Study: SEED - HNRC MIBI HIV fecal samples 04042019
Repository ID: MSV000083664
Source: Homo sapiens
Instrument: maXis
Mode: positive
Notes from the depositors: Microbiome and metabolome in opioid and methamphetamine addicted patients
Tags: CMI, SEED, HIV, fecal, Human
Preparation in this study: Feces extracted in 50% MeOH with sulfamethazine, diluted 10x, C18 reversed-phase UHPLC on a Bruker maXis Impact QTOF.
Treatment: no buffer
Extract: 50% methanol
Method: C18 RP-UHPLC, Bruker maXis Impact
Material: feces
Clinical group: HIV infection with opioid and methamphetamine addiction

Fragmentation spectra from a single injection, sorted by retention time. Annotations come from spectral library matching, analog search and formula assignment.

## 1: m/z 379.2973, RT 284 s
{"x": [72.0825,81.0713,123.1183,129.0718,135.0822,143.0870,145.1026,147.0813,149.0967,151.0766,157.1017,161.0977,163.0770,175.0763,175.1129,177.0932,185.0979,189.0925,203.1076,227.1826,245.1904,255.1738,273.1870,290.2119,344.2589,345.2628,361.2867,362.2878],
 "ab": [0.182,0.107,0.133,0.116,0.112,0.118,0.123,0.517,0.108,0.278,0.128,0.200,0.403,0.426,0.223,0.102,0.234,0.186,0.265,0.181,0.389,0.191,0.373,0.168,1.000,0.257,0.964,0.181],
 "ion": ["C4H10N+","C6H9+","C9H15+","C10H9+","C9H11O+","C11H11+","C11H13+","C10H11O+","C10H13O+","C9H11O2+","C12H13+","C11H13O+","C10H11O2+","C11H11O2+","C12H15O+","C11H13O2+","C13H13O+","C12H13O2+","C13H15O2+","","C17H25O+","C13H23N2O3+","","C18H28NO2+ (C4H11NO lost)","C22H34NO2+ (H2O + NH3 lost)","","C22H37N2O2+ (H2O lost)",""]}
What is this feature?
Ion formula probably C22H39N2O3+. Confidence 0.54.

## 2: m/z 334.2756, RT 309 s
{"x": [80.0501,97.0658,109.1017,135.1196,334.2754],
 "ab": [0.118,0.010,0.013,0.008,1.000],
 "ion": ["C5H6N+","C6H9O+","C8H13+","","C21H36NO2+ precursor"]}
What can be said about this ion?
Ion formula C21H36NO2+; adduct and structure open. Confidence 0.96.

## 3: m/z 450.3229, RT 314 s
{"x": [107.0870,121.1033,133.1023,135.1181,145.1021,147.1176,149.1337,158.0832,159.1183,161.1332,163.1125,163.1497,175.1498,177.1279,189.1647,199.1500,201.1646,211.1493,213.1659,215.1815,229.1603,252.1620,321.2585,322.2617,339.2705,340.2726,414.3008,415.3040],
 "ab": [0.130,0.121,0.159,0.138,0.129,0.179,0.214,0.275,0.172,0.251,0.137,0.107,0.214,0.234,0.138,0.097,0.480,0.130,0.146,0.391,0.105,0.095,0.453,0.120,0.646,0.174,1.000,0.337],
 "ion": ["C8H11+","C9H13+","C10H13+","C10H15+","C11H13+","C11H15+","C11H17+","C7H12NO3+","C12H15+","C12H17+","C11H15O+","C12H19+","C13H19+","C12H17O+","C14H21+","C15H19+","C15H21+","C16H19+","C16H21+","C16H23+","C16H21O+","C14H22NO3+","C24H33+","","C24H35O+","","C26H40NO3+ (2 H2O lost)",""]}
Which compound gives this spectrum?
C26H43NO5, seen as [M+H]+. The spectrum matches Glycoursodeoxycholic acid, CC12CCC3C(C(O)CC4CC(O)CCC43C)C1CCC2C(C)CCC(=O)NCC(=O)O (MSI level 2). Ambiguous: glycodeoxycholic acid (CC(CCC(=O)NCC(=O)O)C1CCC2C3CCC4CC(O)CCC4(C)C3CC(O)C12C) fits too. Compound class: Steroids and steroid derivatives.

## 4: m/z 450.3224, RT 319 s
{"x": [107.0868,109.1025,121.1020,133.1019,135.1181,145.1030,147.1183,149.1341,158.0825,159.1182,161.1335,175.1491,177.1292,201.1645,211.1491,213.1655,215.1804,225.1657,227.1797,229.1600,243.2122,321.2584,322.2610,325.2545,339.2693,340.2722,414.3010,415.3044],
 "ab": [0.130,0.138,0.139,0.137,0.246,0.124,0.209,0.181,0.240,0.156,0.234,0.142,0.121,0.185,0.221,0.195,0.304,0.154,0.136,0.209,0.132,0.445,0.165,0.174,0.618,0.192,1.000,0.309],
 "ion": ["C8H11+","C8H13+","C9H13+","C10H13+","C10H15+","C11H13+","C11H15+","C11H17+","C7H12NO3+","C12H15+","C12H17+","C13H19+","C12H17O+","C15H21+","C16H19+","C16H21+","C16H23+","C17H21+","C17H23+","C16H21O+","C18H27+","C24H33+","","","C24H35O+","","C26H40NO3+ (2 H2O lost)",""]}
What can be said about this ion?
glycodeoxycholic acid, C26H43NO5, [M+H]+, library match (level 2). SMILES CC(CCC(=O)NCC(=O)O)C1CCC2C3CCC4CC(O)CCC4(C)C3CC(O)C12C

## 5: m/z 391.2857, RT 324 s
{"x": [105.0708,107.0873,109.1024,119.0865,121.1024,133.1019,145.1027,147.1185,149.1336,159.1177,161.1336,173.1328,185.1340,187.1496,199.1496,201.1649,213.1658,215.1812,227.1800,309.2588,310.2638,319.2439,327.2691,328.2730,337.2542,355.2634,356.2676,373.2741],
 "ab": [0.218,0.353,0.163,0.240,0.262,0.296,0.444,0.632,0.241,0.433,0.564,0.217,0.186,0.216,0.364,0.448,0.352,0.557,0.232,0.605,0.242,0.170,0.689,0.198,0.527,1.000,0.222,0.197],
 "ion": ["C8H9+","C8H11+","C8H13+","C9H11+","C9H13+","C10H13+","C11H13+","C11H15+","C11H17+","C12H15+","C12H17+","C13H17+","C14H17+","C14H19+","C15H19+","C15H21+","C16H21+","C16H23+","C17H23+","C23H33+ (CH6O4 lost)","","C24H31+ (H8O4 lost)","C23H35O+ (CH2O2 + H2O lost)","","C24H33O+ (3 H2O lost)","C24H35O2+ (2 H2O lost)","","C24H37O3+ (H2O lost)"]}
What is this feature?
Level 2: 12-Ketolithocholic acid | C24H38O4 | [M+H]+ | CC(CCC(=O)O)C1CCC2C3CCC4CC(O)CCC4(C)C3CC(=O)C12C No standard was run, so an isomer is possible. Class: Lipids and lipid-like molecules / Steroids and steroid derivatives.

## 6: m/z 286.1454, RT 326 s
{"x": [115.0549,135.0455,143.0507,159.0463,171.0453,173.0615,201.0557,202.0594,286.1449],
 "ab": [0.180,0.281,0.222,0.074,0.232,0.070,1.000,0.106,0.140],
 "ion": ["C9H7+","C8H7O2+","C10H7O+","C10H7O2+","C11H7O2+","C11H9O2+","C12H9O3+ (C5H11N lost)","","C17H20NO3+ precursor"]}
Identity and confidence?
[M+H]+, C17H19NO3, O=C(C=CC=Cc1ccc2c(c1)OCO2)N1CCCCC1, Piperine [level 2] Regioisomers cannot be ruled out by MS2.

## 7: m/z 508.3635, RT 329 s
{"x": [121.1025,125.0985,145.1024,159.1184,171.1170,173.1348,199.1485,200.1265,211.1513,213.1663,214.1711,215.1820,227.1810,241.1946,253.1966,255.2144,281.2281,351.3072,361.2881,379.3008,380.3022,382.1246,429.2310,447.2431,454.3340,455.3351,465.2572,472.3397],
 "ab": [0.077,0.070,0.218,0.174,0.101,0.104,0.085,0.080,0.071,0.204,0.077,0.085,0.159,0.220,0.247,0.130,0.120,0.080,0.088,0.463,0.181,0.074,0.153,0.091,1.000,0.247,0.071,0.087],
 "ion": ["C9H13+","C8H13O+","C11H13+","C12H15+","C13H15+","C13H17+","C15H19+","","C16H19+","C16H21+","","C16H23+","C17H23+","","C19H25+","C19H27+","","C26H39+","","C27H39O+","","","","","C29H44NO3+ (3 H2O lost)","","",""]}
Which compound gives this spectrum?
Ion C29H50NO6+, likely [M+H]+ of C29H49NO6; structure open. Class: Steroids and steroid derivatives. Confidence 0.96.
Candidates for C29H49NO6 [M+H]+, with the chance of each: CC(CCCC(C)C1CCC2C3C(O)CC4CC(O)CCC4(C)C3CC(O)C12C)C(=O)NCC(=O)O (in silico) 16%; none of these 84%

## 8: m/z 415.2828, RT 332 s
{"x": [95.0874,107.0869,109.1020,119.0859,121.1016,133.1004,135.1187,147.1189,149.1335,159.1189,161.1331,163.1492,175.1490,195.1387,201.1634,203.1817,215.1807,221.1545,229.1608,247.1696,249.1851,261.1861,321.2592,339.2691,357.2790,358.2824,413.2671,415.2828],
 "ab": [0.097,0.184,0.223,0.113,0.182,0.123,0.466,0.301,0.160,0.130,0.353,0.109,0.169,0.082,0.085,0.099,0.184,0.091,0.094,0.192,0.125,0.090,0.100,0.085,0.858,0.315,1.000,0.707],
 "ion": ["C7H11+","C8H11+","C8H13+","C9H11+","C9H13+","","C10H15+","C11H15+","C11H17+","C12H15+","C12H17+","C12H19+","C13H19+","","","C15H23+","","","","","","","","","","","","C24H40NaO4+ precursor"]}
What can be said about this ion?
C24H40O4, [M+Na]+: ChenoDeoxyCholic acid or an isomer (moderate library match). C1CC2(C)C(CC1O)CC(O)C1C2CCC2(C)C(C(C)CCC(=O)O)CCC12 The spectrum does not separate it from Deoxycholic acid (CC(CCC(=O)O)C1CCC2C3CCC4CC(O)CCC4(C)C3CC(O)C12C).

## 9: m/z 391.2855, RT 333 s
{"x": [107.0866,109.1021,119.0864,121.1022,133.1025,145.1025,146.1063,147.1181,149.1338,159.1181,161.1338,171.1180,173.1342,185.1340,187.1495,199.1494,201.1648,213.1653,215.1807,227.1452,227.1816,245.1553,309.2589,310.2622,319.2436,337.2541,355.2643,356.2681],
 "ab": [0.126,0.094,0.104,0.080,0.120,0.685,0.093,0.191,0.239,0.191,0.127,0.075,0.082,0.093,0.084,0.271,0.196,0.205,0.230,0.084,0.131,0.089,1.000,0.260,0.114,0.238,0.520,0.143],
 "ion": ["C8H11+","C8H13+","C9H11+","C9H13+","C10H13+","C11H13+","","C11H15+","C11H17+","C12H15+","C12H17+","C13H15+","C13H17+","C14H17+","C14H19+","C15H19+","C15H21+","C16H21+","C16H23+","","C17H23+","C16H21O2+","C23H33+ (CH6O4 lost)","","C24H31+ (H8O4 lost)","C24H33O+ (3 H2O lost)","C24H35O2+ (2 H2O lost)",""]}
What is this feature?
12-Ketolithocholic acid, C24H38O4, [M+H]+, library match (level 2). SMILES CC(CCC(=O)O)C1CCC2C3CCC4CC(O)CCC4(C)C3CC(=O)C12C Regioisomers cannot be ruled out by MS2. Compound class: Steroids and steroid derivatives.

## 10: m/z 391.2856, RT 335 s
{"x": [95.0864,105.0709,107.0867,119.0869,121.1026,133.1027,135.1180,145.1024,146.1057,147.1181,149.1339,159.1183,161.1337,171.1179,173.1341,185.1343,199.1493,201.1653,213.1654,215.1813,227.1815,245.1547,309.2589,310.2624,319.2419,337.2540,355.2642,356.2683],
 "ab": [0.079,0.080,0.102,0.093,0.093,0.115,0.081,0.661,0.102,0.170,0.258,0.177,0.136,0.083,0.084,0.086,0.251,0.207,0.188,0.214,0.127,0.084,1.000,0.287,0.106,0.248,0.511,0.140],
 "ion": ["C7H11+","C8H9+","C8H11+","C9H11+","C9H13+","C10H13+","C10H15+","C11H13+","","C11H15+","C11H17+","C12H15+","C12H17+","C13H15+","C13H17+","C14H17+","C15H19+","C15H21+","C16H21+","C16H23+","C17H23+","C16H21O2+","C23H33+ (CH6O4 lost)","","C24H31+ (H8O4 lost)","C24H33O+ (3 H2O lost)","C24H35O2+ (2 H2O lost)",""]}
What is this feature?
[M+H]+, C24H38O4, CC(CCC(=O)O)C1CCC2C3CCC4CC(O)CCC4(C)C3CC(=O)C12C, 12-Ketolithocholic acid [level 2] No standard was run, so an isomer is possible. Class: Lipids and lipid-like molecules > Steroids and steroid derivatives.

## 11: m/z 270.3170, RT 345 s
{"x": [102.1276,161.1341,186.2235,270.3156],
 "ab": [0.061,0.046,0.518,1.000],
 "ion": ["C6H16N+","","C12H28N+ (C6H12 lost)","C18H40N+ precursor"]}
What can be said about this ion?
Ion formula C18H40N+; adduct and structure open. Class: Organonitrogen compounds. Confidence 0.99.

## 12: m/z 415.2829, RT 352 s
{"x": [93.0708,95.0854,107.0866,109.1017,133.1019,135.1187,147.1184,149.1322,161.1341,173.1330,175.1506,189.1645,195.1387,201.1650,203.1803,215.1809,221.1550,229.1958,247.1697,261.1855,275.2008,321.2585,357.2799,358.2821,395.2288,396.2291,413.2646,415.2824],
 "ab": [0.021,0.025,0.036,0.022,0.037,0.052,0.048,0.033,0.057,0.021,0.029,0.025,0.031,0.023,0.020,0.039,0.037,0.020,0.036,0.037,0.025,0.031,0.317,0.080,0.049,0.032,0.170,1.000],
 "ion": ["C7H9+","C7H11+","C8H11+","C8H13+","C10H13+","C10H15+","C11H15+","","C12H17+","","C13H19+","","","C15H21+","","C16H23+","","","","","","","","","","","","C24H40NaO4+ precursor"]}
Best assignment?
[M+Na]+ of C24H40O4: Deoxycholic acid, CC(CCC(=O)O)C1CCC2C3CCC4CC(O)CCC4(C)C3CC(O)C12C, or an isomer much like it. Confidence 0.95.
Candidates for C24H40O4 [M+Na]+, with the chance of each: Deoxycholic acid, CC(CCC(=O)O)C1CCC2C3CCC4CC(O)CCC4(C)C3CC(O)C12C 46%; CC(CCC(=O)O)C1CCC2C3CCC4CC(O)CCC4(C)C3C(O)CC12C 6%; ChenoDeoxyCholic acid, CC(CCC(=O)O)C1CCC2C3C(O)CC4CC(O)CCC4(C)C3CCC12C 5%; CC(CCC(=O)O)C1CC(O)C2C3CCC4CC(O)CCC4(C)C3CCC12C 3%; Avideoxycholic acid, CC(CCC(=O)O)C1C(O)CC2C3CCC4CC(O)CCC4(C)C3CCC21C 3%; none of these 37%

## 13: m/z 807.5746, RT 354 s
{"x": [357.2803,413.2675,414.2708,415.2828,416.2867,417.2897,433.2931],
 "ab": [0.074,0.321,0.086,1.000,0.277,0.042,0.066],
 "ion": ["","C24H38NaO4+","","C24H40NaO4+","","",""]}
Best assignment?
Ion formula C48H80NaO8+; adduct and structure open. Confidence 1.00.

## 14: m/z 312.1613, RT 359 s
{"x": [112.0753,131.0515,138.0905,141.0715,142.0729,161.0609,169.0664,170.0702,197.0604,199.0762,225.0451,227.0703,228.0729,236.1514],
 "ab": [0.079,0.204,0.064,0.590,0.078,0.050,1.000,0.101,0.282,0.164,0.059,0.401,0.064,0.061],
 "ion": ["C6H10NO+","C9H7O+","","C11H9+","","C10H9O2+","C12H9O+","","C13H9O2+","C13H11O2+","","C14H11O3+ (C5H11N lost)","",""]}
What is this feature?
Ion formula C19H22NO3+; adduct and structure open. Confidence 1.00.

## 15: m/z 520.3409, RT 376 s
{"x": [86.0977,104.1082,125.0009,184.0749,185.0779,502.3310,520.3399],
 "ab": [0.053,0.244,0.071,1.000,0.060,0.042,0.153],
 "ion": ["C5H12N+","C5H14NO+","C2H6O4P+","C5H15NO4P+","","C26H49NO6P+ (H2O lost)","C26H51NO7P+ precursor"]}
Best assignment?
Fragments are those of a lysophosphatidylcholine. Mass fits LPC 18:2, C26H50NO7P, as [M+H]+.

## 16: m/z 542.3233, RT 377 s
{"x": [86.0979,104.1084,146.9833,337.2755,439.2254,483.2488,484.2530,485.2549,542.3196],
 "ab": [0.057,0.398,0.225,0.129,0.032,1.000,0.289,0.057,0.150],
 "ion": ["C5H12N+","C5H14NO+","C2H5NaO4P+","","","C23H41NaO7P+ (C3H9N lost)","","","C26H50NNaO7P+ precursor"]}
What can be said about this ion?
Ion C26H50NNaO7P+, likely [M+Na]+ of C26H50NO7P; structure open. Confidence 0.99.

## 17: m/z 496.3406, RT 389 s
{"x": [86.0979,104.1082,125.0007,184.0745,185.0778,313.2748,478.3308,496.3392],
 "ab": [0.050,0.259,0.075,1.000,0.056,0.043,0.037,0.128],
 "ion": ["C5H12N+","C5H14NO+","C2H6O4P+","C5H15NO4P+","","C19H37O3+","","C24H51NO7P+ precursor"]}
What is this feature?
Fragments are those of a lysophosphatidylcholine. Mass fits LPC 16:0, C24H50NO7P, as [M+H]+. The spectrum gives chain length, not branching or attachment site.

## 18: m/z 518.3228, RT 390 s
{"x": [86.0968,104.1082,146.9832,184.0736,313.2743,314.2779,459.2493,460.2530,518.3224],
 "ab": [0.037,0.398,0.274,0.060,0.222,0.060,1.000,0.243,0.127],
 "ion": ["C5H12N+","C5H14NO+","C2H5NaO4P+","","C19H37O3+","","C21H41NaO7P+ (C3H9N lost)","","C24H50NNaO7P+ precursor"]}
Which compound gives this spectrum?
C24H50NO7P, [M+Na]+: LPC 16:0 or an isomer (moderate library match).

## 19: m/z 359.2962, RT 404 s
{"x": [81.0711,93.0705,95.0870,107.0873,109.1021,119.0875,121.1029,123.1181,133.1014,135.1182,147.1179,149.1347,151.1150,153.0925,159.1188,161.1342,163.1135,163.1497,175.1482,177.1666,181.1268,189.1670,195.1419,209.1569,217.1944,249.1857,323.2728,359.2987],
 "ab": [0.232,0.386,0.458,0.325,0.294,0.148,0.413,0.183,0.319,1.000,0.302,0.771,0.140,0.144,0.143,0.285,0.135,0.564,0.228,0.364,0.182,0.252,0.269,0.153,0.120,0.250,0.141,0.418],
 "ion": ["C6H9+","C7H9+","C7H11+","C8H11+","C8H13+","C9H11+","C9H13+","C9H15+","C10H13+","C10H15+","C11H15+","C11H17+","","C9H13O2+","C12H15+","C12H17+","C11H15O+","C12H19+","C13H19+","C13H21+","","","","C13H21O2+","","C16H25O2+","","C24H39O2+ precursor"]}
Annotation?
Ion formula C24H39O2+; adduct and structure open. Class: Steroids and steroid derivatives. Confidence 1.00.

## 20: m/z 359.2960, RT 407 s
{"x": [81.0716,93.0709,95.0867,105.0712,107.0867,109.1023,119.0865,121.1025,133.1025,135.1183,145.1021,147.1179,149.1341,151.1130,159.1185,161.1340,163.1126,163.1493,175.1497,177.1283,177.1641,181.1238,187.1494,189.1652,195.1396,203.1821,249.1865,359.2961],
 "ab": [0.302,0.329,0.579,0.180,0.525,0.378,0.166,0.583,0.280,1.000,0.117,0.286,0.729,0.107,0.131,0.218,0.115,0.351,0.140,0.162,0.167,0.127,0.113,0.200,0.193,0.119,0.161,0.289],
 "ion": ["C6H9+","C7H9+","C7H11+","C8H9+","C8H11+","C8H13+","C9H11+","C9H13+","C10H13+","C10H15+","C11H13+","C11H15+","C11H17+","C10H15O+","C12H15+","C12H17+","C11H15O+","C12H19+","C13H19+","C12H17O+","C13H21+","C11H17O2+","C14H19+","C14H21+","C12H19O2+","C15H23+","C16H25O2+","C24H39O2+ precursor"]}
Annotation?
Ion formula C24H39O2+; adduct and structure open. Confidence 1.00.

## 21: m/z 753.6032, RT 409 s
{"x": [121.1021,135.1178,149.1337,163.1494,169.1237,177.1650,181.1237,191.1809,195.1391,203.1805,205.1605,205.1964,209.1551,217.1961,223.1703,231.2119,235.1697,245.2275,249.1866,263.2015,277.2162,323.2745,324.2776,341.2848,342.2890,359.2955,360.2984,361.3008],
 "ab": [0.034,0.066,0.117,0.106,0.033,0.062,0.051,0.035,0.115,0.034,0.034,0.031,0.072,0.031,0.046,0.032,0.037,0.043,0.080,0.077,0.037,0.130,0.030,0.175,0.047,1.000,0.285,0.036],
 "ion": ["","C10H15+","C11H17+","C12H19+","","C13H21+","C11H17O2+","","C12H19O2+","","","","C13H21O2+","","C14H23O2+","","","C18H29+","C16H25O2+","C17H27O2+","","C24H35+","","C24H37O+","","C24H39O2+","",""]}
What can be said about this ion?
Ion formula C48H81O6+; adduct and structure open. Class: Steroids and steroid derivatives. Confidence 1.00.

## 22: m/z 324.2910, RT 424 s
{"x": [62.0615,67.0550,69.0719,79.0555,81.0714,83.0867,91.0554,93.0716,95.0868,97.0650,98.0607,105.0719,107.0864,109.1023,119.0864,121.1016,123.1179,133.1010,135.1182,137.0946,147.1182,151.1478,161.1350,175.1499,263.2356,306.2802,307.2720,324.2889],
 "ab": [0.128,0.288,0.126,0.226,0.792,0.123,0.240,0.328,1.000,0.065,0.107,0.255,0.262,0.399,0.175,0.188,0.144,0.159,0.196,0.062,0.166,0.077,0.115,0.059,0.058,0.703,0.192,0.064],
 "ion": ["C2H8NO+","C5H7+","C5H9+","C6H7+","C6H9+","C6H11+","C7H7+","C7H9+","C7H11+","C6H9O+","C5H8NO+","C8H9+","C8H11+","C8H13+","C9H11+","C9H13+","C9H15+","C10H13+","C10H15+","","C11H15+","","C12H17+","C13H19+","","C20H36NO+ (H2O lost)","","C20H38NO2+ precursor"]}
Which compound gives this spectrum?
Ion formula C20H38NO2+; adduct and structure open. Confidence 1.00.

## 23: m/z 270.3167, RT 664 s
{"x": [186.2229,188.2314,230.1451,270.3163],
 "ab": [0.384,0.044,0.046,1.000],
 "ion": ["C12H28N+ (C6H12 lost)","","","C18H40N+ precursor"]}
Annotation?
Ion formula C18H40N+; adduct and structure open. Class: Organonitrogen compounds. Confidence 0.99.
